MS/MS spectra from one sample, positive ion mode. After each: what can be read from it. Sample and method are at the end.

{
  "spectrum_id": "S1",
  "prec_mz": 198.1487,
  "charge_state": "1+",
  "msms": [[79.0548,61,"C6H7+"],[81.0705,85,"C6H9+"],[83.0498,34,"C5H7O+"],[83.0861,48,"C6H11+"],[85.0654,35,"C5H9O+"],[93.0704,133,"C7H9+"],[95.0497,86,"C6H7O+"],[95.0860,123,"C7H11+"],[97.0653,102,"C6H9O+"],[99.0445,32,"C5H7O2+"],[100.0761,69,"C5H10NO+"],[107.0859,138,"C8H11+"],[109.1015,109,"C8H13+"],[111.0807,60,"C7H11O+"],[111.1171,54,"C8H15+"],[114.0917,37,"C6H12NO+"],[119.0857,33,"C9H11+"],[121.1014,77,"C9H13+"],[123.0441,47],[135.1169,296,"C10H15+"],[136.1204,41],[137.0961,68,"C9H13O+"],[139.1116,33,"C9H15O+"],[140.0468,224],[145.1012,39,"C11H13+"],[152.1433,230,"C10H18N+"],[153.1274,136,"C10H17O+"],[155.0703,60],[163.1116,59,"C11H15O+"],[170.1538,59,"C10H20NO+"],[175.0278,77],[180.1382,66,"C11H18NO+"],[181.0859,38],[181.1246,40],[193.0384,34],[198.1488,999,"precursor"]]
}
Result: The ion is C11H20NO2+. (p = 0.98). Elutes at 3.1 min.
Candidates for C11H19NO2 [M+H]+, with the chance of each: azacyclododecane-2,12-dione, O=C1CCCCCCCCCC(=O)N1 (11%); other (89%)

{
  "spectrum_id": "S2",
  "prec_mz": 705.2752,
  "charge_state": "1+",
  "msms": [[89.0602,45,"C4H9O2+"],[99.0445,147,"C5H7O2+"],[137.0597,59,"C8H9O2+"],[155.0702,44,"C8H11O3+"],[181.0494,999,"C9H9O4+"],[182.0528,104],[199.0600,66,"C9H11O5+"],[343.1020,46,"C15H19O9+"]]
}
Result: The ion is C35H45O15+. Likely class: Lignan glycosides. (p = 1.00). Elutes at 3.1 min.

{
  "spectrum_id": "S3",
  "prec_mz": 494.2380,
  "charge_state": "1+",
  "msms": [[85.0290,76,"C4H5O2+"],[87.0446,44,"C4H7O2+"],[89.0602,231,"C4H9O2+"],[99.0809,157,"C6H11O+"],[102.0679,43],[107.0495,179,"C7H7O+"],[133.0649,100,"C9H9O+"],[133.0860,125],[177.1122,40],[199.0753,57,"C13H11O2+"],[211.0753,135,"C14H11O2+"],[213.0910,53,"C14H13O2+"],[223.0751,201,"C15H11O2+"],[224.0786,41],[225.0911,56,"C15H13O2+"],[237.0908,257,"C16H13O2+"],[238.0950,68],[251.1063,139,"C17H15O2+"],[261.1272,101,"C19H17O+"],[279.1377,871],[280.1410,217],[297.1483,999,"C19H21O3+"],[298.1517,269]]
}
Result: Likely formula C25H32O9 ([M+NH4]+, ion C25H36NO9+). (p = 0.99). Elutes at 3.0 min.

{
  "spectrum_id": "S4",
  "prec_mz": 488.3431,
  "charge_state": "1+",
  "msms": [[83.0861,170,"C6H11+"],[87.0446,108,"C4H7O2+"],[89.0602,999,"C4H9O2+"],[90.0635,47],[131.0704,41,"C6H11O3+"],[133.0860,944],[134.0893,72],[177.1120,206],[184.1695,284,"C11H22NO+"],[221.1381,79,"C10H21O5+"],[245.2221,165],[371.2273,140,"C16H35O9+"],[453.3058,72,"C22H45O9+"]]
}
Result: The ion is C22H50NO10+. (p = 0.98). Elutes at 3.0 min.

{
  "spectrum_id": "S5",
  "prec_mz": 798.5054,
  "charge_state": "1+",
  "msms": [[79.0549,53,"C6H7+"],[81.0341,85,"C5H5O+"],[85.0290,187,"C4H5O2+"],[87.0446,226,"C4H7O2+"],[89.0603,999,"C4H9O2+"],[90.0635,66],[97.0291,52,"C5H5O2+"],[103.0758,870,"C5H11O2+"],[104.0790,47],[117.0913,75,"C6H13O2+"],[127.0392,83,"C6H7O3+"],[131.0703,51,"C6H11O3+"],[133.0860,627],[134.0891,52],[145.0496,173,"C6H9O4+"],[146.0529,53],[147.1015,321,"C7H15O3+"],[163.0601,67,"C6H11O5+"],[177.1122,160]]
}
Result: Likely formula C35H72O18 ([M+NH4]+, ion C35H76NO18+). Likely class: Organooxygen compounds. (p = 0.90). Elutes at 3.0 min.
Candidates for C35H72O18 [M+NH4]+, with the chance of each: COCCOCCOCCOCCOCCOCCOCCOCCOCCOCCOCCOCCOCCOCCOCCOCCOCCO (45%); COCCOCCOCCOCCOCC(COCCOCCOCCOCCOC)(COCCOCCOCCOCCOC)COCC(O)CO (4%); other (51%)

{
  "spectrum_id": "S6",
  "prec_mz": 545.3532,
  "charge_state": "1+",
  "msms": [[87.0446,120,"C4H7O2+"],[87.0810,161,"C5H11O+"],[89.0602,999,"C4H9O2+"],[90.0635,47],[103.0393,192,"C4H7O3+"],[117.0912,61,"C6H13O2+"],[131.1067,199,"C7H15O2+"],[133.0860,420],[175.1329,62,"C9H19O3+"],[177.1120,96]]
}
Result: The ion is C25H53O12+. Likely class: Organooxygen compounds. (p = 0.99). Elutes at 3.1 min.

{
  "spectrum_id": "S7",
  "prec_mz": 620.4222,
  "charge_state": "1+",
  "msms": [[83.0861,210,"C6H11+"],[87.0446,165,"C4H7O2+"],[89.0602,999,"C4H9O2+"],[90.0635,44],[131.0704,56,"C6H11O3+"],[133.0860,695],[134.0892,44],[177.1121,234],[221.1383,57,"C10H21O5+"],[503.3059,64,"C22H47O12+"]]
}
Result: Likely formula C28H58O13 ([M+NH4]+, ion C28H62NO13+). Likely class: Organooxygen compounds. (p = 0.91). Elutes at 3.2 min.

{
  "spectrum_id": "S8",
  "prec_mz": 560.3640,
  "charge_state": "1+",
  "msms": [[85.0654,250,"C5H9O+"],[87.0446,523,"C4H7O2+"],[89.0602,999,"C4H9O2+"],[90.0635,50],[117.0912,88,"C6H13O2+"],[129.0911,317,"C7H13O2+"],[131.0704,43,"C6H11O3+"],[133.0860,670],[134.0893,55],[173.1172,166,"C9H17O3+"],[177.1121,188],[543.3372,56,"C25H51O12+"]]
}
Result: Likely formula C25H50O12 ([M+NH4]+, ion C25H54NO12+). Likely class: Organooxygen compounds. (p = 0.95). Elutes at 3.0 min.
Candidates for C25H50O12 [M+NH4]+, with the chance of each: C=CCOCCOCCOCCOCCOCCOCCOCCOCCOCCOCCOCCO (44%); CC(C)(C)OC(=O)CCOCCOCCOCCOCCOCCOCCOCCOCCOCCO (5%); C=C(C)OCCOCCOCCOCCOCCOCCOCCOCCOCCOCCOCCO (in silico) (3%); other (48%)

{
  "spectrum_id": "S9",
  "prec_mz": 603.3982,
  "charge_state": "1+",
  "msms": [[83.0861,184,"C6H11+"],[87.0446,206,"C4H7O2+"],[89.0602,999,"C4H9O2+"],[90.0635,41],[131.0704,50,"C6H11O3+"],[133.0860,646],[177.1121,187],[181.0495,284,"C9H9O4+"],[283.1748,41,"C12H27O7+"]]
}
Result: The ion is C28H59O13+. Likely class: Organooxygen compounds. (p = 0.95). Elutes at 3.2 min.

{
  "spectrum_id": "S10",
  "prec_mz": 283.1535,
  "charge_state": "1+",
  "msms": [[81.0705,114,"C6H9+"],[83.0496,106,"C5H7O+"],[89.0602,136,"C4H9O2+"],[93.0704,215,"C7H9+"],[95.0496,185,"C6H7O+"],[95.0860,182,"C7H11+"],[97.0652,165,"C6H9O+"],[99.0445,778,"C5H7O2+"],[101.0601,441,"C5H9O2+"],[107.0859,156,"C8H11+"],[109.0651,199,"C7H9O+"],[109.1015,134,"C8H13+"],[111.0807,148,"C7H11O+"],[119.0857,143,"C9H11+"],[123.0806,168,"C8H11O+"],[125.0598,162,"C7H9O2+"],[129.0547,123,"C6H9O3+"],[137.0961,278,"C9H13O+"],[139.0753,119,"C8H11O2+"],[145.1011,135,"C11H13+"],[147.0806,116,"C10H11O+"],[149.0961,114,"C10H13O+"],[163.1117,257,"C11H15O+"],[165.0909,254,"C10H13O2+"],[167.1070,125,"C10H15O2+"],[183.1016,568,"C10H15O3+"],[187.1117,149,"C13H15O+"],[205.1222,531,"C13H17O2+"],[223.1327,798,"C13H19O3+"],[224.1358,130],[229.1222,136,"C15H17O2+"],[247.1325,598,"C15H19O3+"],[248.1360,117],[265.1432,999,"C15H21O4+"],[266.1469,214],[283.1575,240,"precursor"]]
}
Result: The ion is C15H23O5+. (p = 1.00). Elutes at 3.1 min.

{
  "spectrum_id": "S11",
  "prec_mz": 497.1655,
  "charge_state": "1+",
  "msms": [[89.0602,41,"C4H9O2+"],[125.0598,49,"C7H9O2+"],[151.0390,999,"C8H7O3+"],[152.0423,107],[153.0546,60,"C8H9O3+"],[169.0495,141,"C8H9O4+"],[185.0808,158,"C9H13O4+"],[295.0810,79,"C14H15O7+"]]
}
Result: The ion is C23H29O12+. Likely class: Tannins. (p = 1.00). Elutes at 3.0 min.

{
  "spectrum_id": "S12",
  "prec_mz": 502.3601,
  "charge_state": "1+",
  "msms": [[87.0446,79,"C4H7O2+"],[89.0602,999,"C4H9O2+"],[90.0635,52],[131.0703,48,"C6H11O3+"],[133.0859,337],[177.1120,409],[235.1536,88,"C11H23O5+"]]
}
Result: Likely formula C23H48O10 ([M+NH4]+, ion C23H52NO10+). Likely class: Organooxygen compounds. (p = 0.91). Elutes at 3.2 min.
Candidates for C23H48O10 [M+NH4]+, with the chance of each: CC(CO)OCC(C)OCC(C)OCC(C)OCC(C)OCCOCCOCCOCCO (in silico) (9%); CC(O)COC(C)COC(C)COC(C)COC(C)COCCOCCOCCOCCO (in silico) (8%); other (83%)

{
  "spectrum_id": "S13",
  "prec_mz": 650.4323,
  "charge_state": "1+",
  "msms": [[87.0446,102,"C4H7O2+"],[87.0810,161,"C5H11O+"],[89.0602,999,"C4H9O2+"],[90.0635,47],[117.0912,87,"C6H13O2+"],[131.1068,264,"C7H15O2+"],[133.0860,435],[175.1328,111,"C9H19O3+"],[177.1121,140]]
}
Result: Likely formula C29H60O14 ([M+NH4]+, ion C29H64NO14+). Likely class: Organooxygen compounds. (p = 0.73). Elutes at 3.2 min.
Candidates for C29H60O14 [M+NH4]+, with the chance of each: CCCOCCOCCOCCOCCOCCOCCOCCOCCOCCOCCOCCOCCOCCO (in silico) (9%); CC(C)OCCOCCOCCOCCOCCOCCOCCOCCOCCOCCOCCOCCOCCO (in silico) (6%); other (85%)

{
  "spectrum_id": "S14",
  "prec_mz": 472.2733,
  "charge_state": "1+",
  "msms": [[85.0290,999,"C4H5O2+"],[86.0322,46],[89.0602,102,"C4H9O2+"],[91.0395,69,"C3H7O3+"],[97.0288,231,"C5H5O2+"],[99.0444,92,"C5H7O2+"],[109.0287,89,"C6H5O2+"],[127.0391,402,"C6H7O3+"],[133.0860,50],[145.0495,747,"C6H9O4+"],[146.0528,61],[163.0600,169,"C6H11O5+"],[205.1069,75,"C9H17O5+"]]
}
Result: Likely formula C20H38O11 ([M+NH4]+, ion C20H42NO11+). Likely class: Fatty Acyls. (p = 0.99). Elutes at 3.3 min.
Candidates for C20H38O11 [M+NH4]+, with the chance of each: CCCCCCCCOC1OC(CO)C(OC2OC(CO)C(O)C(O)C2O)C(O)C1O (18%); other (82%)

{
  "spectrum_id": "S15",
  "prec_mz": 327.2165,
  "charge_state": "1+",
  "msms": [[79.0548,175,"C6H7+"],[81.0705,362,"C6H9+"],[83.0497,307,"C5H7O+"],[85.0654,287,"C5H9O+"],[89.0603,222],[91.0547,179,"C7H7+"],[93.0704,509,"C7H9+"],[95.0496,448,"C6H7O+"],[95.0860,365,"C7H11+"],[97.0652,210,"C6H9O+"],[97.1016,212,"C7H13+"],[99.0445,680],[99.0808,254],[101.0601,259,"C5H9O2+"],[105.0703,270,"C8H9+"],[107.0859,901,"C8H11+"],[109.0651,672,"C7H9O+"],[111.0806,195,"C7H11O+"],[119.0857,236,"C9H11+"],[121.1014,263,"C9H13+"],[123.0807,346,"C8H11O+"],[125.0963,999,"C8H13O+"],[127.0755,381,"C7H11O2+"],[131.0856,177,"C10H11+"],[133.0860,181],[133.1011,304],[135.0805,228,"C9H11O+"],[137.0597,281],[143.1065,312,"C8H15O2+"],[145.1013,219,"C11H13+"],[149.0961,244,"C10H13O+"],[153.0908,237,"C9H13O2+"],[163.0753,199],[163.1116,255,"C11H15O+"],[167.1068,168,"C10H15O2+"],[291.1998,187]]
}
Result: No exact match. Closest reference: FA 18:3;O2 ([M+H-H2O]+ 293.2111), shifted by +34.0055 (+H2O2). 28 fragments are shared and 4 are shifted. That gives C18H31O5+. Treat the relationship as a lead only. Elutes at 3.0 min.

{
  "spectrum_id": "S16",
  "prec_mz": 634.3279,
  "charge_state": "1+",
  "msms": [[85.0290,999,"C4H5O2+"],[86.0323,49],[87.0446,65,"C4H7O2+"],[89.0602,270,"C4H9O2+"],[91.0395,67,"C3H7O3+"],[97.0288,240,"C5H5O2+"],[99.0444,45,"C5H7O2+"],[103.0393,67,"C4H7O3+"],[109.0287,77,"C6H5O2+"],[127.0391,437,"C6H7O3+"],[131.1067,43,"C7H15O2+"],[133.0860,113],[145.0495,971,"C6H9O4+"],[146.0529,72],[163.0600,267,"C6H11O5+"],[325.1125,96,"C12H21O10+"]]
}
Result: Likely formula C26H48O16 ([M+NH4]+, ion C26H52NO16+). (p = 0.99). Elutes at 3.2 min.
Candidates for C26H48O16 [M+NH4]+, with the chance of each: CCCCCCCCOC1OC(COC2OC(COC3OC(CO)C(O)C(O)C3O)C(O)C(O)C2O)C(O)C(O)C1O (9%); CCCCCCCCOC1OC(COC2OC(CO)C(O)C(O)C2O)C(O)C(OC2OC(CO)C(O)C(O)C2O)C1O (7%); CCCCCCCCOC1OC(CO)C(OC2OC(CO)C(OC3OC(CO)C(O)C(O)C3O)C(O)C2O)C(O)C1O (4%); other (80%)

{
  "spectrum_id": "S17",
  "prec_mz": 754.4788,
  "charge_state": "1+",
  "msms": [[87.0446,187,"C4H7O2+"],[89.0602,999,"C4H9O2+"],[90.0635,51],[103.0757,920,"C5H11O2+"],[104.0790,52],[117.0912,82,"C6H13O2+"],[131.0704,47,"C6H11O3+"],[133.0860,628],[134.0893,46],[147.1015,326,"C7H15O3+"],[177.1120,187],[754.4772,48,"precursor"]]
}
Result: Likely formula C33H68O17 ([M+NH4]+, ion C33H72NO17+). Likely class: Organooxygen compounds. (p = 0.94). Elutes at 2.9 min.
Candidates for C33H68O17 [M+NH4]+, with the chance of each: COCCOCCOCCOCCOCCOCCOCCOCCOCCOCCOCCOCCOCCOCCOCCOCCO (48%); other (52%)

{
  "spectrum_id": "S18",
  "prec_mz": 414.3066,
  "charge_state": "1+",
  "msms": [[87.0446,63,"C4H7O2+"],[89.0602,999,"C4H9O2+"],[90.0635,51],[117.0912,53,"C6H13O2+"],[133.0860,66],[147.1016,334,"C7H15O3+"],[205.1433,118,"C10H21O4+"],[397.2795,50,"C19H41O8+"]]
}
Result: Likely formula C19H40O8 ([M+NH4]+, ion C19H44NO8+). (p = 0.95). Elutes at 3.1 min.

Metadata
Source given for the study: environmental samples
MS platform: Q-Exactive
Preparation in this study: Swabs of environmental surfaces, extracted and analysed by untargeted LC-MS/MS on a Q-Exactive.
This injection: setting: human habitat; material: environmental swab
Study: MS Human Habitat Group 2
